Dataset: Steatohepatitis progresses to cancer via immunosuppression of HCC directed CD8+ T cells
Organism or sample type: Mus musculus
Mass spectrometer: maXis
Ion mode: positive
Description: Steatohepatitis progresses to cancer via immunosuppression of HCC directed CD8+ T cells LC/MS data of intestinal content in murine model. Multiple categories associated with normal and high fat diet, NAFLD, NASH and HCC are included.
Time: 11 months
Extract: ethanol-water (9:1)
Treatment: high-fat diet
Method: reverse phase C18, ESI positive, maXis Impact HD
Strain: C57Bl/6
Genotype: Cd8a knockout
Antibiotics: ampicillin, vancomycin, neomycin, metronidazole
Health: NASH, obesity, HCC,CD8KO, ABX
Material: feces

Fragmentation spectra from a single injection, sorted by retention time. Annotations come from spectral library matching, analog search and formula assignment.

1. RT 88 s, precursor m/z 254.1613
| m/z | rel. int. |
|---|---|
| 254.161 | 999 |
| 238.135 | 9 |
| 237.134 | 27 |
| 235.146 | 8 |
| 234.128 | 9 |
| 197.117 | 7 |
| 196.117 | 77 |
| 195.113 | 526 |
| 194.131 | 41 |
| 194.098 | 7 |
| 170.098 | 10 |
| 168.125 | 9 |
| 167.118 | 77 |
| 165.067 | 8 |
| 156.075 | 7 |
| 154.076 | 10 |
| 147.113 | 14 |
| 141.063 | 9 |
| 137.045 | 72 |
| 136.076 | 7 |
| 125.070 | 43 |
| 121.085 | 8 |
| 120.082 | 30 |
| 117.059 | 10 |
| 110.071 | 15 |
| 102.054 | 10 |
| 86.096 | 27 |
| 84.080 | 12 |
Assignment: C11H20N5O2+; most likely C11H19N5O2 as [M+H]+. No structure assigned. Class: Carboxylic acids and derivatives. Estimated probability 0.95.
Structure candidates for C11H19N5O2 [M+H]+, most likely first: Verpacamide A, NC(N)=NCCCC1NC(=O)C2CCCN2C1=O (0.49) | something else (0.51)
Assigned peaks: 86.096 C5H12N+ | 120.082 C8H10N+ | 125.070 C6H9N2O+ | 137.045 C5H5N4O+ | 167.118 C9H15N2O+ | 195.113 C10H15N2O2+ | 237.134 C11H17N4O2+ | 254.161 precursor

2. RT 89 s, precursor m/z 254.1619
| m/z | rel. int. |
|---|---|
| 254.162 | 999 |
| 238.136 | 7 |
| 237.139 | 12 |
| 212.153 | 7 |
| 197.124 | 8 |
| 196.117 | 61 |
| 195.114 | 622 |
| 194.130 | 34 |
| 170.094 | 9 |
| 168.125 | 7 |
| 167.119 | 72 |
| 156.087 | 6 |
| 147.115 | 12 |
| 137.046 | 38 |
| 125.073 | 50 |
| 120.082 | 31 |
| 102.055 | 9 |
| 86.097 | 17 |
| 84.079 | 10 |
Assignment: C11H20N5O2+; most likely C11H19N5O2 as [M+H]+. No structure assigned. Class: Carboxylic acids and derivatives. Estimated probability 0.96.
Structure candidates for C11H19N5O2 [M+H]+, most likely first: Verpacamide A, NC(N)=NCCCC1NC(=O)C2CCCN2C1=O (0.50) | something else (0.50)
Assigned peaks: 120.082 C8H10N+ | 137.046 C5H5N4O+ | 167.119 C9H15N2O+ | 194.130 C10H16N3O+ | 195.114 C10H15N2O2+ | 254.162 precursor

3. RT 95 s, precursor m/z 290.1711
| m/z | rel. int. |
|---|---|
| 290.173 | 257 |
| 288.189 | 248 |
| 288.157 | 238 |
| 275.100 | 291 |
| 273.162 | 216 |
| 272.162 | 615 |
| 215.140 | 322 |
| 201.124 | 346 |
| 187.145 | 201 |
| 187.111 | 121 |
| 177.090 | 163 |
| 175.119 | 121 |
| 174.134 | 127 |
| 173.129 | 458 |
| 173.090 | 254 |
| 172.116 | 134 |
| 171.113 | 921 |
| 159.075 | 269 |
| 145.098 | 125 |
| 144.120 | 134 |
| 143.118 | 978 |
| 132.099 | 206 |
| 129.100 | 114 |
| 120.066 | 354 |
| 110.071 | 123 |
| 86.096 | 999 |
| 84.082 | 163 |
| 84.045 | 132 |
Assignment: C12H24N3O5+; most likely C12H23N3O5 as [M+H]+. No structure assigned. Estimated probability 0.79.
Structure candidates for C12H23N3O5 [M+H]+, most likely first: Gly-Ile-Thr, CCC(C)C(NC(=O)CN)C(=O)NC(C(=O)O)C(C)O (0.20) | Leu-Gly-Thr, CC(C)CC(N)C(=O)NCC(=O)NC(C(=O)O)C(C)O (0.10) | Gly-Leu-Thr, CC(C)CC(NC(=O)CN)C(=O)NC(C(=O)O)C(C)O (0.06) | something else (0.64)
Assigned peaks: 84.045 C4H6NO+ | 84.082 C5H10N+ | 86.096 C5H12N+ | 110.071 C5H8N3+ | 120.066 C4H10NO3+ | 143.118 C7H15N2O+ | 145.098 C6H13N2O2+ | 159.075 C6H11N2O3+ | 171.113 C8H15N2O2+ | 173.129 C8H17N2O2+ | 177.090 C11H13O2+ | 187.145 C9H19N2O2+ | 201.124 C9H17N2O3+ | 215.140 C10H19N2O3+ | 272.162 C12H22N3O4+ | 290.173 precursor

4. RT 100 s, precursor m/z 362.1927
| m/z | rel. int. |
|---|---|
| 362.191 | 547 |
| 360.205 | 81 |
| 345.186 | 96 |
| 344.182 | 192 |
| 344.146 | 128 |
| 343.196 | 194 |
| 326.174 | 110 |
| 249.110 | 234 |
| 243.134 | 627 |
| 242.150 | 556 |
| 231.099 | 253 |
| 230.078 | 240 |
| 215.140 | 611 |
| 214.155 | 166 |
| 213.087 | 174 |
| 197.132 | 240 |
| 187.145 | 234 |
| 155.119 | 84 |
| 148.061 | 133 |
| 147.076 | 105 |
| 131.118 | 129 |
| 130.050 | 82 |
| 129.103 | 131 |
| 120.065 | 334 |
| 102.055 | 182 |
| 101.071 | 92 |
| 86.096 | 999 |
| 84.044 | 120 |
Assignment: C15H28N3O7+; most likely C15H27N3O7 as [M+H]+. No structure assigned. Estimated probability 0.95.
Assigned peaks: 84.044 C4H6NO+ | 86.096 C5H12N+ | 101.071 C4H9N2O+ | 102.055 C4H8NO2+ | 120.065 C4H10NO3+ | 129.103 C6H13N2O+ | 130.050 C5H8NO3+ | 131.118 C6H15N2O+ | 147.076 C5H11N2O3+ | 148.061 C5H10NO4+ | 155.119 C8H15N2O+ | 187.145 C9H19N2O2+ | 213.087 C9H13N2O4+ | 214.155 C10H20N3O2+ | 215.140 C10H19N2O3+ | 242.150 C11H20N3O3+ | 243.134 C11H19N2O4+ | 326.174 C15H24N3O5+ | 344.182 C15H26N3O6+ | 362.191 precursor

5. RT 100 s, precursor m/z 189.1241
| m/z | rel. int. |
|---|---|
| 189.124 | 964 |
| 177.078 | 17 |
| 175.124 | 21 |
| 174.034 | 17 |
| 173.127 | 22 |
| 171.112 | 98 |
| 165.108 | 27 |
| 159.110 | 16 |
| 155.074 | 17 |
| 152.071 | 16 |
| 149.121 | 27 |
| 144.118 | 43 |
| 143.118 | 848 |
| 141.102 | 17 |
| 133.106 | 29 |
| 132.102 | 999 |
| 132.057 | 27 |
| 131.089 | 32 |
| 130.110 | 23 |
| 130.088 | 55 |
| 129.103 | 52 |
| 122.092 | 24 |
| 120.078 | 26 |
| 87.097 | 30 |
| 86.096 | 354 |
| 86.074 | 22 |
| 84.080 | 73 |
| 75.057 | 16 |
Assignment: Ion formula C8H17N2O3+; adduct and structure open. Class: Carboxylic acids and derivatives. Estimated probability 1.00.
Assigned peaks: 84.080 C5H10N+ | 86.096 C5H12N+ | 129.103 C6H13N2O+ | 132.102 C6H14NO2+ | 143.118 C7H15N2O+ | 171.112 C8H15N2O2+ | 189.124 precursor

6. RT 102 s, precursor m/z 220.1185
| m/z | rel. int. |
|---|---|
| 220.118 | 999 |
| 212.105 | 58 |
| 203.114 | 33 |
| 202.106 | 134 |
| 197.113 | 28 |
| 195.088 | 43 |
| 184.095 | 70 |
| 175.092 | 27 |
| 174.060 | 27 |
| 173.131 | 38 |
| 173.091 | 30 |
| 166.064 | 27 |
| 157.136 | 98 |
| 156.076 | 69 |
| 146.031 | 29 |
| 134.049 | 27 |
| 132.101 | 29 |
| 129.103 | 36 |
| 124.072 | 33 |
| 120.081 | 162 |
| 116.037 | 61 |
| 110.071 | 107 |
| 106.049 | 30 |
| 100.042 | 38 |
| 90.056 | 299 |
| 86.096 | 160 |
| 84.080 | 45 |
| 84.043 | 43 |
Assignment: Ion formula C9H18NO5+; adduct and structure open. Estimated probability 0.93.
Structure candidates for C9H17NO5 [M+H]+, most likely first: pantothenic acid, CC(C)(CO)C(O)C(=O)NCCC(=O)O (0.34) | 2-[(2,4-dihydroxy-3,3-dimethylbutanoyl)amino]propanoic acid, CC(NC(=O)C(O)C(C)(C)CO)C(=O)O (0.04) | 2-[(2,4-dihydroxy-3-methylpentanoyl)amino]propanoic acid, CC(NC(=O)C(O)C(C)C(C)O)C(=O)O (0.03) | something else (0.59)
Assigned peaks: 84.043 C4H6NO+ | 84.080 C5H10N+ | 86.096 C5H12N+ | 90.056 C3H8NO2+ | 106.049 C3H8NO3+ | 120.081 C8H10N+ | 132.101 C6H14NO2+ | 184.095 C9H14NO3+ | 202.106 C9H16NO4+ | 220.118 precursor

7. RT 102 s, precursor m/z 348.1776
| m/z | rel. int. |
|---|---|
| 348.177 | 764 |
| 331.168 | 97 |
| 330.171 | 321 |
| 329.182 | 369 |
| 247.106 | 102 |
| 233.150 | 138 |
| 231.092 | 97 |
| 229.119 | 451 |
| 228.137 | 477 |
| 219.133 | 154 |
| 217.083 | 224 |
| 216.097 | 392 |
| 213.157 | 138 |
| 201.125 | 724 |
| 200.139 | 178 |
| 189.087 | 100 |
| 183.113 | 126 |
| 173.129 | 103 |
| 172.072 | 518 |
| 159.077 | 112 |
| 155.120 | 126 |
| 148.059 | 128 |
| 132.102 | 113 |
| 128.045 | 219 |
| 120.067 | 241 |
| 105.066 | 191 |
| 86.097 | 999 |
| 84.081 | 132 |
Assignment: C14H26N3O7+; most likely C14H25N3O7 as [M+H]+. No structure assigned. Estimated probability 0.93.
Assigned peaks: 84.081 C5H10N+ | 86.097 C5H12N+ | 105.066 C3H9N2O2+ | 128.045 C4H6N3O2+ | 132.102 C6H14NO2+ | 148.059 C5H10NO4+ | 155.120 C8H15N2O+ | 159.077 C6H11N2O3+ | 172.072 C6H10N3O3+ | 173.129 C8H17N2O2+ | 183.113 C9H15N2O2+ | 189.087 C7H13N2O4+ | 200.139 C9H18N3O2+ | 201.125 C9H17N2O3+ | 216.097 C8H14N3O4+ | 217.083 C8H13N2O5+ | 219.133 C9H19N2O4+ | 229.119 C10H17N2O4+ | 233.150 C10H21N2O4+ | 247.106 C13H15N2O3+ | 348.177 precursor

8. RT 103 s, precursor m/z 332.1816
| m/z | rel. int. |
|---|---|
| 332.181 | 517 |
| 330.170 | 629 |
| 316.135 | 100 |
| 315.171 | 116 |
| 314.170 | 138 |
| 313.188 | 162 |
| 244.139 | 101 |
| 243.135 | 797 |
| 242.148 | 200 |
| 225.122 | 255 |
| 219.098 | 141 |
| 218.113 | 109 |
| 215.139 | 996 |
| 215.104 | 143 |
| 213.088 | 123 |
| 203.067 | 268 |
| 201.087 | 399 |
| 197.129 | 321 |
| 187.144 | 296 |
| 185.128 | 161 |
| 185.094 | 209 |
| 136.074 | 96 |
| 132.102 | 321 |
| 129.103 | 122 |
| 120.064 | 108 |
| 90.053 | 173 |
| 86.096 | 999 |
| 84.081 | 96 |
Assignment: C14H26N3O6+; most likely C14H25N3O6 as [M+H]+. No structure assigned. Estimated probability 0.95.
Assigned peaks: 84.081 C5H10N+ | 86.096 C5H12N+ | 120.064 C4H10NO3+ | 129.103 C6H13N2O+ | 132.102 C6H14NO2+ | 136.074 C8H10NO+ | 185.128 C9H17N2O2+ | 187.144 C9H19N2O2+ | 197.129 C10H17N2O2+ | 201.087 C8H13N2O4+ | 203.067 C7H11N2O5+ | 213.088 C9H13N2O4+ | 215.104 C9H15N2O4+ | 215.139 C10H19N2O3+ | 218.113 C8H16N3O4+ | 219.098 C8H15N2O5+ | 225.122 C11H17N2O3+ | 242.148 C11H20N3O3+ | 243.135 C11H19N2O4+ | 314.170 C14H24N3O5+ | 332.181 precursor

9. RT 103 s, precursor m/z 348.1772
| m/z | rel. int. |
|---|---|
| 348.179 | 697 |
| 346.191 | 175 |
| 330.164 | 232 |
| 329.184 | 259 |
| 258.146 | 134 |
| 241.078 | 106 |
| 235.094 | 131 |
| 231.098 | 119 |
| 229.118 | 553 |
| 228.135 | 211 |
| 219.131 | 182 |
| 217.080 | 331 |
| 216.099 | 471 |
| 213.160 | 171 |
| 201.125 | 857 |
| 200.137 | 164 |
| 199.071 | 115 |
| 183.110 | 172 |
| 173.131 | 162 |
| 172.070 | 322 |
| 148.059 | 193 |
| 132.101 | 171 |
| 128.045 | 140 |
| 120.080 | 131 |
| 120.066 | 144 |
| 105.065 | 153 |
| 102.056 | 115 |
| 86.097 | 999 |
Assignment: C14H26N3O7+; most likely C14H25N3O7 as [M+H]+. No structure assigned. Estimated probability 0.93.
Assigned peaks: 86.097 C5H12N+ | 102.056 C4H8NO2+ | 105.065 C3H9N2O2+ | 120.066 C4H10NO3+ | 120.080 C8H10N+ | 128.045 C4H6N3O2+ | 132.101 C6H14NO2+ | 148.059 C5H10NO4+ | 172.070 C6H10N3O3+ | 173.131 C13H17+ | 199.071 C8H11N2O4+ | 200.137 C9H18N3O2+ | 201.125 C9H17N2O3+ | 213.160 C11H21N2O2+ | 216.099 C8H14N3O4+ | 217.080 C8H13N2O5+ | 228.135 C10H18N3O3+ | 229.118 C10H17N2O4+ | 231.098 C9H15N2O5+ | 258.146 C11H20N3O4+ | 330.164 C14H24N3O6+ | 348.179 precursor

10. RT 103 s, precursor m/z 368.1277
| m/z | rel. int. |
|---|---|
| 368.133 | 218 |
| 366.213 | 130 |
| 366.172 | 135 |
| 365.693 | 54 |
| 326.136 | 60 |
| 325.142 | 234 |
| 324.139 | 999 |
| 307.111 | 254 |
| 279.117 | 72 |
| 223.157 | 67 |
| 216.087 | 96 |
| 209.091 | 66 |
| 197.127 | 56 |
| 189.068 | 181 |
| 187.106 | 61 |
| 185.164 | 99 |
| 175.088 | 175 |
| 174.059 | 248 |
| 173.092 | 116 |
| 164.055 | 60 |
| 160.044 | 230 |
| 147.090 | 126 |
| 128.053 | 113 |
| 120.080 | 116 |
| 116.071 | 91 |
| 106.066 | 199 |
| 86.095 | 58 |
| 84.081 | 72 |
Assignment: C16H22N3O5S+; most likely C16H21N3O5S as [M+H]+. No structure assigned. Estimated probability 0.93.
Structure candidates for C16H21N3O5S [M+H]+, most likely first: CC1(C)SC(C(NC(=O)C(N)c2ccccc2)C(=O)O)NC1C(=O)O (0.51) | something else (0.49)
Assigned peaks: 84.081 C5H10N+ | 86.095 C5H12N+ | 106.066 C7H8N+ | 116.071 C5H10NO2+ | 120.080 C8H10N+ | 128.053 C6H10NS+ | 164.055 C5H10NO5+ | 173.092 C7H13N2O3+ | 174.059 C7H12NO2S+ | 187.106 C8H15N2O3+ | 197.127 C10H17N2O2+ | 209.091 C10H13N2O3+ | 216.087 C9H14NO5+ | 279.117 C14H19N2O2S+ | 307.111 C15H19N2O3S+ | 324.139 C15H22N3O3S+

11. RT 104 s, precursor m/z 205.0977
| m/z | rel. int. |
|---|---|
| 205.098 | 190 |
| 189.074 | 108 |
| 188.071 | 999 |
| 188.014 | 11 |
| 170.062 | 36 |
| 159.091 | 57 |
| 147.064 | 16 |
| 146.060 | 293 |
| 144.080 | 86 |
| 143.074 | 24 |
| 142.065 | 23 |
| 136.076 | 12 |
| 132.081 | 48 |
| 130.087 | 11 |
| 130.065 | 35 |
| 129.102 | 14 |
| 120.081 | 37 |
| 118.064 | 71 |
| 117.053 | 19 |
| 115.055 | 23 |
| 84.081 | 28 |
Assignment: C11H12N2O2, seen as [M+H]+. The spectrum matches Tryptophan, NC(Cc1c[nH]c2ccccc12)C(=O)O (MSI level 2). The spectrum does not separate it from O=C(O)CNCc1c[nH]c2ccccc12.
Assigned peaks: 115.055 C9H7+ | 118.064 C8H8N+ | 130.065 C9H8N+ | 132.081 C9H10N+ | 142.065 C10H8N+ | 144.080 C10H10N+ | 146.060 C9H8NO+ | 159.091 C10H11N2+ | 170.062 C11H8NO+ | 188.071 C11H10NO2+ | 205.098 precursor

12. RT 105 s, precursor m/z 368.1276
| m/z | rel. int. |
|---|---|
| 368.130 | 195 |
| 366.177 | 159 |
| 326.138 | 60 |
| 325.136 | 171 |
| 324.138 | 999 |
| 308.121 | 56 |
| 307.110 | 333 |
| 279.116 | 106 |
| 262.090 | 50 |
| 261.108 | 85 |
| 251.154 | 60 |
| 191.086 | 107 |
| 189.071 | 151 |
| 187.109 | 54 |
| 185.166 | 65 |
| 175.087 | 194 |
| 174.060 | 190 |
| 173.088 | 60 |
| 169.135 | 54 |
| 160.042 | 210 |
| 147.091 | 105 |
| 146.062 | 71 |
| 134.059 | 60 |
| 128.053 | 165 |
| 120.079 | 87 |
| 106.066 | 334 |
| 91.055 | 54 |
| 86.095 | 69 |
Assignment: C16H22N3O5S+; most likely C16H21N3O5S as [M+H]+. No structure assigned. Class: Carboxylic acids and derivatives. Estimated probability 0.95.
Structure candidates for C16H21N3O5S [M+H]+, most likely first: CC1(C)SC(C(NC(=O)C(N)c2ccccc2)C(=O)O)NC1C(=O)O (0.51) | something else (0.49)
Assigned peaks: 86.095 C5H12N+ | 91.055 C7H7+ | 106.066 C7H8N+ | 120.079 C8H10N+ | 128.053 C6H10NS+ | 134.059 C8H8NO+ | 146.062 C6H12NOS+ | 147.091 C9H11N2+ | 160.042 C6H10NO2S+ | 169.135 C9H17N2O+ | 174.060 C7H12NO2S+ | 175.087 C10H11N2O+ | 187.109 C8H15N2O3+ | 261.108 C14H17N2OS+ | 262.090 C14H16NO2S+ | 279.116 C14H19N2O2S+ | 307.110 C15H19N2O3S+ | 308.121 C14H18N3O5+ | 324.138 C15H22N3O3S+ | 368.130 precursor

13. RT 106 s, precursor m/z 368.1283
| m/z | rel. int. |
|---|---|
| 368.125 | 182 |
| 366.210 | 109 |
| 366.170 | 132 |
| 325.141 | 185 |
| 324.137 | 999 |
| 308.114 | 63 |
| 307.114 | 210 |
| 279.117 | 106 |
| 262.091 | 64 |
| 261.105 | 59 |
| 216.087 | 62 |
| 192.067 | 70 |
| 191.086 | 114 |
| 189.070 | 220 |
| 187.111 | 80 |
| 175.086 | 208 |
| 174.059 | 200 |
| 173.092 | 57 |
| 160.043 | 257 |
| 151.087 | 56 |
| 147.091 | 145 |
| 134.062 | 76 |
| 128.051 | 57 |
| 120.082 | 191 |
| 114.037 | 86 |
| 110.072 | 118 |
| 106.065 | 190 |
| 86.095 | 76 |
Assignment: C16H22N3O5S+; most likely C16H21N3O5S as [M+H]+. No structure assigned. Class: Carboxylic acids and derivatives. Estimated probability 0.95.
Structure candidates for C16H21N3O5S [M+H]+, most likely first: CC1(C)SC(C(NC(=O)C(N)c2ccccc2)C(=O)O)NC1C(=O)O (0.51) | something else (0.49)
Assigned peaks: 86.095 C5H12N+ | 106.065 C7H8N+ | 110.072 C5H8N3+ | 114.037 C5H8NS+ | 120.082 C8H10N+ | 128.051 C6H10NS+ | 147.091 C9H11N2+ | 151.087 C8H11N2O+ | 160.043 C6H10NO2S+ | 173.092 C7H13N2O3+ | 174.059 C7H12NO2S+ | 175.086 C10H11N2O+ | 187.111 C13H15O+ | 216.087 C9H14NO5+ | 261.105 C14H17N2OS+ | 262.091 C14H16NO2S+ | 279.117 C14H19N2O2S+ | 324.137 C15H22N3O3S+ | 368.125 precursor

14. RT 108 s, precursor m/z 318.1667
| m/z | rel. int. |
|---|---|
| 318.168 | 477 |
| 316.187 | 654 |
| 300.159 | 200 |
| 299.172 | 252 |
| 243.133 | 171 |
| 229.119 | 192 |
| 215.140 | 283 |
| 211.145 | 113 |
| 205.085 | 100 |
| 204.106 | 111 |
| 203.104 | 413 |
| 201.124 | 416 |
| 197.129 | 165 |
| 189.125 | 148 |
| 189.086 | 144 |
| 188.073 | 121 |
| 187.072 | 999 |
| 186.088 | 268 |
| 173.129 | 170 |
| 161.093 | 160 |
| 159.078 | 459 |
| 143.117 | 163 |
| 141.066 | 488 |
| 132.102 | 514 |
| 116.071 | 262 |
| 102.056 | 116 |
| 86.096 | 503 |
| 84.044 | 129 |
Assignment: C13H24N3O6+; most likely C13H23N3O6 as [M+H]+. No structure assigned. Estimated probability 0.97.
Assigned peaks: 84.044 C4H6NO+ | 86.096 C5H12N+ | 102.056 C4H8NO2+ | 116.071 C5H10NO2+ | 132.102 C6H14NO2+ | 141.066 C6H9N2O2+ | 143.117 C7H15N2O+ | 159.078 C6H11N2O3+ | 161.093 C6H13N2O3+ | 173.129 C8H17N2O2+ | 186.088 C7H12N3O3+ | 187.072 C7H11N2O4+ | 189.086 C7H13N2O4+ | 189.125 C8H17N2O3+ | 197.129 C10H17N2O2+ | 201.124 C9H17N2O3+ | 203.104 C8H15N2O4+ | 205.085 C12H13O3+ | 211.145 C11H19N2O2+ | 215.140 C10H19N2O3+ | 229.119 C10H17N2O4+ | 243.133 C11H19N2O4+ | 318.168 precursor

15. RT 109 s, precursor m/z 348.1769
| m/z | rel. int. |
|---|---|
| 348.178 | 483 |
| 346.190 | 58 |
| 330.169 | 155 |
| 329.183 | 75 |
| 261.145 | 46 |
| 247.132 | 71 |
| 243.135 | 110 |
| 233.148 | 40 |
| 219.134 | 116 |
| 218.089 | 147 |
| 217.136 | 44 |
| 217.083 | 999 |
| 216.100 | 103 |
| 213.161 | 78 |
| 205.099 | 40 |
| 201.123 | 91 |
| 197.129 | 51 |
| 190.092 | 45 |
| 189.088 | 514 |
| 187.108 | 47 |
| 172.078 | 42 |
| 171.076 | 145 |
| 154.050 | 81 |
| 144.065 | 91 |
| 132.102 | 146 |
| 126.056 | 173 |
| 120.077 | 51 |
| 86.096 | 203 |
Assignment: C14H26N3O7+; most likely C14H25N3O7 as [M+H]+. No structure assigned. Estimated probability 0.98.
Assigned peaks: 86.096 C5H12N+ | 120.077 C3H10N3O2+ | 126.056 C6H8NO2+ | 132.102 C6H14NO2+ | 144.065 C6H10NO3+ | 154.050 C7H8NO3+ | 171.076 C7H11N2O3+ | 187.108 C8H15N2O3+ | 189.088 C7H13N2O4+ | 197.129 C10H17N2O2+ | 201.123 C9H17N2O3+ | 213.161 C11H21N2O2+ | 217.083 C8H13N2O5+ | 217.136 C13H17N2O+ | 219.134 C9H19N2O4+ | 233.148 C10H21N2O4+ | 243.135 C11H19N2O4+ | 261.145 C11H21N2O5+ | 330.169 C14H24N3O6+ | 348.178 precursor

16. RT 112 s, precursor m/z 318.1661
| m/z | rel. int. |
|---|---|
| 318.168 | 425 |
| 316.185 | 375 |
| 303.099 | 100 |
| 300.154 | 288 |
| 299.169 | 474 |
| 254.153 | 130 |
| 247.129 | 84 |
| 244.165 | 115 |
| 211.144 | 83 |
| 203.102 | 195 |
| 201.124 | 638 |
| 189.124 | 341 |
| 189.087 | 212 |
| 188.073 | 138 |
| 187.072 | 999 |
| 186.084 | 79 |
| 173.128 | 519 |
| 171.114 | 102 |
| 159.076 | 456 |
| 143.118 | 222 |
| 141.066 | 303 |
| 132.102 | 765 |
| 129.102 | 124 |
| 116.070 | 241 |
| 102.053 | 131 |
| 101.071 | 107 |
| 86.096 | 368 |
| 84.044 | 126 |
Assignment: C13H24N3O6+; most likely C13H23N3O6 as [M+H]+. No structure assigned. Estimated probability 0.97.
Assigned peaks: 84.044 C4H6NO+ | 86.096 C5H12N+ | 101.071 C4H9N2O+ | 102.053 C4H8NO2+ | 116.070 C5H10NO2+ | 129.102 C6H13N2O+ | 132.102 C6H14NO2+ | 141.066 C6H9N2O2+ | 143.118 C7H15N2O+ | 159.076 C6H11N2O3+ | 171.114 C8H15N2O2+ | 173.128 C8H17N2O2+ | 187.072 C7H11N2O4+ | 189.087 C7H13N2O4+ | 189.124 C8H17N2O3+ | 201.124 C9H17N2O3+ | 203.102 C8H15N2O4+ | 211.144 C11H19N2O2+ | 244.165 C11H22N3O3+ | 247.129 C10H19N2O5+ | 254.153 C12H20N3O3+ | 300.154 C13H22N3O5+ | 318.168 precursor

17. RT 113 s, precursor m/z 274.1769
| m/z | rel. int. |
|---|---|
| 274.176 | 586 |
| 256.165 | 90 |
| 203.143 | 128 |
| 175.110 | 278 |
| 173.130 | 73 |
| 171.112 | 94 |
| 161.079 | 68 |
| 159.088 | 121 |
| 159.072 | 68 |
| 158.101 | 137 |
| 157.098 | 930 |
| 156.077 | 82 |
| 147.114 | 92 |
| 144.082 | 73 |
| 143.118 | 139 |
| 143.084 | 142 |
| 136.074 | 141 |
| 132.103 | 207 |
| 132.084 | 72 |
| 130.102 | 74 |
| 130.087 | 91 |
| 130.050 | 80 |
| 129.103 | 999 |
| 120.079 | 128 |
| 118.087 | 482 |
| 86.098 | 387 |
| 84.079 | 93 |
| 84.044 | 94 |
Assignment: C12H24N3O4+; most likely C12H23N3O4 as [M+H]+. No structure assigned. Estimated probability 0.95.
Assigned peaks: 84.044 C4H6NO+ | 84.079 C5H10N+ | 86.098 C5H12N+ | 118.087 C5H12NO2+ | 129.103 C6H13N2O+ | 130.050 C5H8NO3+ | 130.087 C6H12NO2+ | 132.103 C6H14NO2+ | 136.074 C8H10NO+ | 143.084 C11H11+ | 143.118 C7H15N2O+ | 144.082 C10H10N+ | 147.114 C6H15N2O2+ | 156.077 C6H10N3O2+ | 157.098 C7H13N2O2+ | 171.112 C8H15N2O2+ | 173.130 C8H17N2O2+ | 256.165 C12H22N3O3+ | 274.176 precursor

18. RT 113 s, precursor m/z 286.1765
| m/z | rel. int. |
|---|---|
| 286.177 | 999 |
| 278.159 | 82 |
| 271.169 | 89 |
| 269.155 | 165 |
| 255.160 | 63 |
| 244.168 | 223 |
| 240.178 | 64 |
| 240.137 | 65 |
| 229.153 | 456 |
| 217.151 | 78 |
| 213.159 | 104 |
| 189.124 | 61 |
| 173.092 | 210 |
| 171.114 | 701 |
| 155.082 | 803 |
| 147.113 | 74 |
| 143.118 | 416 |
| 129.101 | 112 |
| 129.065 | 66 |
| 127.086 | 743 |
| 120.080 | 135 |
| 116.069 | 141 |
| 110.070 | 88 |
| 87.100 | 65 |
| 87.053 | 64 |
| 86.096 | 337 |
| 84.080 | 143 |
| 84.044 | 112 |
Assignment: C13H24N3O4+; most likely C13H23N3O4 as [M+H]+. No structure assigned. Estimated probability 0.97.
Assigned peaks: 84.044 C4H6NO+ | 84.080 C5H10N+ | 86.096 C5H12N+ | 110.070 C5H8N3+ | 116.069 C5H10NO2+ | 120.080 C8H10N+ | 127.086 C6H11N2O+ | 129.065 C5H9N2O2+ | 129.101 C6H13N2O+ | 143.118 C7H15N2O+ | 147.113 C6H15N2O2+ | 155.082 C7H11N2O2+ | 171.114 C8H15N2O2+ | 173.092 C7H13N2O3+ | 189.124 C8H17N2O3+ | 213.159 C11H21N2O2+ | 229.153 C11H21N2O3+ | 244.168 C11H22N3O3+ | 286.177 precursor

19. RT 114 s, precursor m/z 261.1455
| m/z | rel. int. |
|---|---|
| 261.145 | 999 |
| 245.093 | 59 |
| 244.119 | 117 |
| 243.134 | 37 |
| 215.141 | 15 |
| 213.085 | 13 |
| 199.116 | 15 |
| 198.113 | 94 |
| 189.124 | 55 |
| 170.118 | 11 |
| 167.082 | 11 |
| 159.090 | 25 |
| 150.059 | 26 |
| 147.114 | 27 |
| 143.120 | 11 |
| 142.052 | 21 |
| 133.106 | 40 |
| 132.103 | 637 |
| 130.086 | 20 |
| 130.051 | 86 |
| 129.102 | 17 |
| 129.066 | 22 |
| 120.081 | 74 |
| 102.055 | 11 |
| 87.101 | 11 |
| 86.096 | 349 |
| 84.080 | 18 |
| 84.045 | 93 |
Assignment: Level 3: C11H20N2O5 | [M+H]+ | gamma-Glutamylleucine or isomer | CC(C)CC(NC(=O)CCC(N)C(=O)O)C(=O)O.
Assigned peaks: 84.045 C4H6NO+ | 86.096 C5H12N+ | 102.055 C4H8NO2+ | 130.051 C5H8NO3+ | 132.103 C6H14NO2+ | 170.118 C9H16NO2+ | 198.113 C10H16NO3+ | 243.134 C11H19N2O4+ | 244.119 C11H18NO5+ | 261.145 precursor

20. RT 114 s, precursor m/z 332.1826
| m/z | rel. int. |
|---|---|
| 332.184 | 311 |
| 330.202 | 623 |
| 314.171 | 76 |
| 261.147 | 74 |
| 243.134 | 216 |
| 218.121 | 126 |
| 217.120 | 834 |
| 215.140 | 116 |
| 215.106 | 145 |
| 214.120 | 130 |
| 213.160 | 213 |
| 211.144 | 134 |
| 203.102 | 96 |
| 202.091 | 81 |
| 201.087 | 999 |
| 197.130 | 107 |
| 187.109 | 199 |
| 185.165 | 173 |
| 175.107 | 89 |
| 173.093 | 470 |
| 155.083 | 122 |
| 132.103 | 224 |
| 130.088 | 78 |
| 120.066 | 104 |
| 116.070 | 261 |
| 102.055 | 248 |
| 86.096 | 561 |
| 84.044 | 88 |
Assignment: C14H26N3O6+; most likely C14H25N3O6 as [M+H]+. No structure assigned. Estimated probability 0.98.
Structure candidates for C14H25N3O6 [M+H]+, most likely first: Glu-Ala-Leu, CC(C)CC(NC(=O)C(C)NC(=O)C(N)CCC(=O)O)C(=O)O (0.07) | Glu-Ala-Ile, CCC(C)C(NC(=O)C(C)NC(=O)C(N)CCC(=O)O)C(=O)O (0.04) | something else (0.89)
Assigned peaks: 84.044 C4H6NO+ | 86.096 C5H12N+ | 102.055 C4H8NO2+ | 116.070 C5H10NO2+ | 120.066 C4H10NO3+ | 130.088 C6H12NO2+ | 132.103 C6H14NO2+ | 155.083 C7H11N2O2+ | 173.093 C7H13N2O3+ | 175.107 C7H15N2O3+ | 185.165 C10H21N2O+ | 187.109 C8H15N2O3+ | 197.130 C10H17N2O2+ | 201.087 C8H13N2O4+ | 203.102 C8H15N2O4+ | 211.144 C11H19N2O2+ | 213.160 C11H21N2O2+ | 214.120 C9H16N3O3+ | 215.140 C10H19N2O3+ | 217.120 C9H17N2O4+ | 243.134 C11H19N2O4+ | 314.171 C14H24N3O5+ | 332.184 precursor
